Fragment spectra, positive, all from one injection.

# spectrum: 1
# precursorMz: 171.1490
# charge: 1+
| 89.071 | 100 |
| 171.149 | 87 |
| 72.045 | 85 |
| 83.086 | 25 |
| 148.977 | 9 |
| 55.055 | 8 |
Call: C9H19N2O+; most likely C9H18N2O as [M+H]+. No structure assigned. (p = 0.90). Eluted at 501 s.
Structure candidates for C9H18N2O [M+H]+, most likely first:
3-Cyclohexyl-1,1-dimethylurea, CN(C)C(=O)NC1CCCCC1 (0.28)
not listed (0.72)

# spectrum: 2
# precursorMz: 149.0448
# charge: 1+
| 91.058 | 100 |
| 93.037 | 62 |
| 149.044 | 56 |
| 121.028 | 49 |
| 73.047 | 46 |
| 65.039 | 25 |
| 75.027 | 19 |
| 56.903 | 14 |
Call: No annotation. Eluted at 493 s.

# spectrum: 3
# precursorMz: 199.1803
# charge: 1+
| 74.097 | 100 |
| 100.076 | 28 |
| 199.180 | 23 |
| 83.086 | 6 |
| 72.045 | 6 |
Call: C11H23N2O+; most likely C11H22N2O as [M+H]+. No structure assigned. Class: Organic carbonic acids and derivatives. (p = 0.96). Eluted at 499 s.
Structure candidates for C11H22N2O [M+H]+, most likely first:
3-cyclohexyl-1,1-diethylurea, CCN(CC)C(=O)NC1CCCCC1 (0.20)
not listed (0.80)

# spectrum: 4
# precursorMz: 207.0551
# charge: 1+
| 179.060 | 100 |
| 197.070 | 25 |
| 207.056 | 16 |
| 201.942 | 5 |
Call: C13H8N2O2, seen as [M+H-H2O]+; assigned to phenazine-1-carboxylic acid, O=C(O)c1cccc2nc3ccccc3nc12. (p = 0.96). Eluted at 505 s.
Structure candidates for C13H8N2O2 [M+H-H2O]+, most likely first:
phenazine-1-carboxylic acid, O=C(O)c1cccc2nc3ccccc3nc12 (0.96)
not listed (0.04)

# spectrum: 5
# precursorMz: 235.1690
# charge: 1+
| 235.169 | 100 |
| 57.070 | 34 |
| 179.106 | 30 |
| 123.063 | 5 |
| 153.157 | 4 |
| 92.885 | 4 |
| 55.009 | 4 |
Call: C15H23O2+; most likely C15H22O2 as [M+H]+. No structure assigned. (p = 0.96). Eluted at 497 s.
Structure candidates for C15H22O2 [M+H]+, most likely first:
3,5-Ditert-butyl-4-hydroxybenzaldehyde, CC(C)(C)c1cc(C=O)cc(C(C)(C)C)c1O (0.49)
3,5-Di-tert-butylsalicylaldehyde, CC(C)(C)c1cc(C=O)c(O)c(C(C)(C)C)c1 (0.09)
not listed (0.42)

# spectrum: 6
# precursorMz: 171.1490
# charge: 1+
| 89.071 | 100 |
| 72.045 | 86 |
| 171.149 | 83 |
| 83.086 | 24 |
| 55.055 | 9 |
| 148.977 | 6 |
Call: C9H19N2O+; most likely C9H18N2O as [M+H]+. No structure assigned. (p = 0.91). Eluted at 496 s.
Structure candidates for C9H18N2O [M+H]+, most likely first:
3-Cyclohexyl-1,1-dimethylurea, CN(C)C(=O)NC1CCCCC1 (0.28)
not listed (0.72)

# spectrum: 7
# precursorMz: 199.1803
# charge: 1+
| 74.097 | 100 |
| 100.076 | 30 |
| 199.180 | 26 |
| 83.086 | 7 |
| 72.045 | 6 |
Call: C11H23N2O+; most likely C11H22N2O as [M+H]+. No structure assigned. Class: Organic carbonic acids and derivatives. (p = 0.96). Eluted at 494 s.
Structure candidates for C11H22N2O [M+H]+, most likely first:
3-cyclohexyl-1,1-diethylurea, CCN(CC)C(=O)NC1CCCCC1 (0.20)
not listed (0.80)

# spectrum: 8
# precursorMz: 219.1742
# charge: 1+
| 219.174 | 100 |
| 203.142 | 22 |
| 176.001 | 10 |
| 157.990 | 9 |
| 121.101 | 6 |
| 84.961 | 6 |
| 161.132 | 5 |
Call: Ion formula C15H23O+; adduct and structure open. (p = 0.93). Eluted at 504 s.
Structure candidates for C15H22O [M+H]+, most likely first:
C=C(C)C1(CCC=C=O)CCC(C)=CC1C (0.10)
alpha-Santalal, CC(C=O)=CCCC1(C)C2CC3C(C2)C31C (0.04)
not listed (0.86)

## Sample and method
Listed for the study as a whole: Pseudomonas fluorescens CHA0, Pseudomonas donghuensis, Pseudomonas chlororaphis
MS platform: Q Exactive HF
Preparation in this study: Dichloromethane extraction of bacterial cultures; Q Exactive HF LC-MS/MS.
Study design: Three plant-growth-promoting Pseudomonas strains and their Tn5 mutants were extracted with dichloromethane and profiled by LC-MS/MS. The design compares mutants with wild types to identify metabolites controlled by the GacS/GacA two-component system.
Sample: extract: dichloromethane
Data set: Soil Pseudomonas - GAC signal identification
Tags: pseudomonas, two component system, biocontrol, antifungal
